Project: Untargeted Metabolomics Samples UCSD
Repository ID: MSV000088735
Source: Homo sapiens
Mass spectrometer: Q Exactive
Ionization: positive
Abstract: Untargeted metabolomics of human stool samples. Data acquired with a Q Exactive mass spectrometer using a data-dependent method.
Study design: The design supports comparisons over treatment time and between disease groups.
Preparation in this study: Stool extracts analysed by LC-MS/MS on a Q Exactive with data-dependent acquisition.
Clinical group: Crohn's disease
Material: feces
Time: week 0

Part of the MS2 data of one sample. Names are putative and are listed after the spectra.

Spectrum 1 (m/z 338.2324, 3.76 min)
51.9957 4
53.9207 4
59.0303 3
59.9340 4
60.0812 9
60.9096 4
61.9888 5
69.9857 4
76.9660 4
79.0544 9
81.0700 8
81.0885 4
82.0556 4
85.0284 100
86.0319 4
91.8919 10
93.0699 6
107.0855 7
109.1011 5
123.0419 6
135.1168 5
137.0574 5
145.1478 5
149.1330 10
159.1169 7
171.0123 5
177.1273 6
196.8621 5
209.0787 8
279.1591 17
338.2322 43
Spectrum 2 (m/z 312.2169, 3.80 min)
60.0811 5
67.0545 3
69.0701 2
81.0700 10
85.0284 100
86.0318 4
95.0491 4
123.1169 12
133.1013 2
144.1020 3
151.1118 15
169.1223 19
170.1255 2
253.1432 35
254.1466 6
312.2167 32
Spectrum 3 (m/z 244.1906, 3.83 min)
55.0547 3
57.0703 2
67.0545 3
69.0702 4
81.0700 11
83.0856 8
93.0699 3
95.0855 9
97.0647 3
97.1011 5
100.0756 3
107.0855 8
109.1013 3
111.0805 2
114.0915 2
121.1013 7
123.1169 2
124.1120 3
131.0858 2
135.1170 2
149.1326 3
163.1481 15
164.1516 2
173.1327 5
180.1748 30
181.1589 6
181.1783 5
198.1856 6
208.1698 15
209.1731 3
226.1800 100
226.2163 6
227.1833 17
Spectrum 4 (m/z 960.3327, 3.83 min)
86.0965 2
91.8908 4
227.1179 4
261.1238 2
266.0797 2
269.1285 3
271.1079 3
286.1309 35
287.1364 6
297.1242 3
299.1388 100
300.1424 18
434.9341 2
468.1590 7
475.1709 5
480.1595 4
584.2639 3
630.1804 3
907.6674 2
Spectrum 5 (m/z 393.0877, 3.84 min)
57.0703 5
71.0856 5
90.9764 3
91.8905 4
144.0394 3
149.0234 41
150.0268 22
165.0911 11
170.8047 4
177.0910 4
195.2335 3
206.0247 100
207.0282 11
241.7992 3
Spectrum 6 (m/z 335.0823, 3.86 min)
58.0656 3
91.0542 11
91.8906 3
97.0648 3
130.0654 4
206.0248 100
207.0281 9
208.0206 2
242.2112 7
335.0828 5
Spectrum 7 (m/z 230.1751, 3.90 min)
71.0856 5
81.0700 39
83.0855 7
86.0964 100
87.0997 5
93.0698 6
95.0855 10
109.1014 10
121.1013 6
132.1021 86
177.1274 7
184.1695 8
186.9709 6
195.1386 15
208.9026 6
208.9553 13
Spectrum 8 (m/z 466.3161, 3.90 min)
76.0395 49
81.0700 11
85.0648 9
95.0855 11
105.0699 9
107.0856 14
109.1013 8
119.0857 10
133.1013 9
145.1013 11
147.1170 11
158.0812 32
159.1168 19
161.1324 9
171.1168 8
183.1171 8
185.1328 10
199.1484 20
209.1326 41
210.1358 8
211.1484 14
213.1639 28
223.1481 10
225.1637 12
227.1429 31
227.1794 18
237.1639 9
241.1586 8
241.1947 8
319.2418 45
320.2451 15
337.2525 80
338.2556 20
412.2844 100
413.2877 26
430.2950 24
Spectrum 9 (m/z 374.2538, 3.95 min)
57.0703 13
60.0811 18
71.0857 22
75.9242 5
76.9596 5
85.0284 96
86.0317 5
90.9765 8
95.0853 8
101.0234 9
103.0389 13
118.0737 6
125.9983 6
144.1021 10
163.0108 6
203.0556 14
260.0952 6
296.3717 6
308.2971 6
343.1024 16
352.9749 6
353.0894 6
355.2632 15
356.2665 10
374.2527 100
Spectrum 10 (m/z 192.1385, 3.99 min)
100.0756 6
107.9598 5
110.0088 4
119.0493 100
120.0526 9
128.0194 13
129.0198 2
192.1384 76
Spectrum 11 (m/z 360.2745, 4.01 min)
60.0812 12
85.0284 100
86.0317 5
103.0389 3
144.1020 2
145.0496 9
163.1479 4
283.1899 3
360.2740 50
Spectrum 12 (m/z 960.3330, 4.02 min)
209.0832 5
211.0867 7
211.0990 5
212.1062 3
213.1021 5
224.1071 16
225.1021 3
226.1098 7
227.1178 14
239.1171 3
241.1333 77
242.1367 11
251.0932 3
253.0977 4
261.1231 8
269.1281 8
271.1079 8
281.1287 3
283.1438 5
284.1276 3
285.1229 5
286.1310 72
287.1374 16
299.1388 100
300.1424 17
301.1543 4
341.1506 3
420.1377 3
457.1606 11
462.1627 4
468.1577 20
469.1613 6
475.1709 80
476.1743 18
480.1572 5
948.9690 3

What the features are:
1 (338.2324): Level 3: CAR 12:3 | C19H31NO4 | [M+H]+.
Peak formulas, by exact mass: 338.2322 precursor | 279.1591 C16H23O4+ (C3H9N lost) | 177.1273 C12H17O+ | 159.1169 C12H15+ | 149.1330 C11H17+ | 135.1168 C10H15+ | 109.1011 C8H13+ | 107.0855 C8H11+ | 93.0699 C7H9+ | 85.0284 C4H5O2+ | 81.0700 C6H9+ | 79.0544 C6H7+ | 60.0812 C3H10N+
2 (312.2169): Fragments are those of a acylcarnitine. Mass fits CAR 10:2, C17H29NO4, as [M+H]+.
Peak formulas, by exact mass: 312.2167 precursor | 253.1432 C14H21O4+ (C3H9N lost) | 169.1223 C10H17O2+ | 151.1118 C10H15O+ | 123.1169 C9H15+ | 85.0284 C4H5O2+ | 81.0700 C6H9+ | 60.0811 C3H10N+
3 (244.1906): Likely formula C13H25NO3 ([M+H]+, ion C13H26NO3+). Likely class: Fatty Acyls. Estimated probability 0.97.
Chance of each structure for C13H25NO3 [M+H]+: 13-amino-13-oxotridecanoic acid, NC(=O)CCCCCCCCCCCC(=O)O (in silico) 0.21 | none of these 0.79
Peak formulas, by exact mass: 226.1800 C13H24NO2+ (H2O lost) | 208.1698 C13H22NO+ (2 H2O lost) | 198.1856 C12H24NO+ (CH2O2 lost) | 181.1589 C12H21O+ (CH5NO2 lost) | 180.1748 C12H22N+ (CH2O2 + H2O lost) | 173.1327 C13H17+ (H9NO3 lost) | 163.1481 C12H19+ (CH7NO3 lost) | 121.1013 C9H13+ | 107.0855 C8H11+ | 97.1011 C7H13+ | 95.0855 C7H11+ | 83.0856 C6H11+ | 81.0700 C6H9+
4 (960.3327): No annotation.
5 (393.0877): Unknown.
6 (335.0823): No annotation.
7 (230.1751): The ion is C12H24NO3+. Likely class: Carboxylic acids and derivatives. Estimated probability 1.00.
Peak formulas, by exact mass: 195.1386 C12H19O2+ (H2O + NH3 lost) | 184.1695 C11H22NO+ (CH2O2 lost) | 177.1274 C12H17O+ (2 H2O + NH3 lost) | 132.1021 C6H14NO2+ (C6H10O lost) | 121.1013 C9H13+ | 109.1014 C8H13+ | 95.0855 C7H11+ | 93.0698 C7H9+ | 86.0964 C5H12N+ | 83.0855 C6H11+ | 81.0700 C6H9+ | 71.0856 C5H11+
8 (466.3161): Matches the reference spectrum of glycocholic acid. Formula C26H43NO6, ion [M+H]+, structure CC(CCC(O)=NCC(=O)O)C1CCC2C3C(O)CC4CC(O)CCC4(C)C3CC(O)C12C. Class: Lipids and lipid-like molecules > Steroids and steroid derivatives.
Peak formulas, by exact mass: 430.2950 C26H40NO4+ (2 H2O lost) | 412.2844 C26H38NO3+ (3 H2O lost) | 337.2525 C24H33O+ | 319.2418 C24H31+ | 241.1947 C18H25+ | 241.1586 C17H21O+ | 237.1639 C18H21+ | 227.1794 C17H23+ | 227.1429 C16H19O+ | 225.1637 C17H21+ | 223.1481 C17H19+ | 213.1639 C16H21+ | 211.1484 C16H19+ | 209.1326 C16H17+ | 199.1484 C15H19+ | 185.1328 C14H17+ | 183.1171 C14H15+ | 171.1168 C13H15+ | 161.1324 C12H17+ | 159.1168 C12H15+ | 158.0812 C7H12NO3+ | 147.1170 C11H15+ | 145.1013 C11H13+ | 133.1013 C10H13+ | 119.0857 C9H11+ | 109.1013 C8H13+ | 107.0856 C8H11+ | 105.0699 C8H9+ | 95.0855 C7H11+ | 85.0648 C5H9O+ | 81.0700 C6H9+ | 76.0395 C2H6NO2+
9 (374.2538): [M+H]+ of CAR 12:1;O2, C19H35NO6 (rule-based lipid annotation).
Peak formulas, by exact mass: 374.2527 precursor | 203.0556 C8H11O6+ | 144.1021 C7H14NO2+ | 103.0389 C4H7O3+ | 101.0234 C4H5O3+ | 95.0853 C7H11+ | 85.0284 C4H5O2+ | 71.0857 C5H11+ | 60.0811 C3H10N+ | 57.0703 C4H9+
10 (192.1385): The ion is C12H18NO+. Likely class: Benzene and substituted derivatives.
Peak formulas, by exact mass: 192.1384 precursor | 119.0493 C8H7O+ (C4H11N lost) | 100.0756 C5H10NO+ (C7H8 lost)
11 (360.2745): Level 3: CAR 12:0;O | C19H37NO5 | [M+H]+.
Peak formulas, by exact mass: 360.2740 precursor | 163.1479 C12H19+ | 145.0496 C6H9O4+ | 85.0284 C4H5O2+ | 60.0812 C3H10N+
12 (960.3330): No annotation.
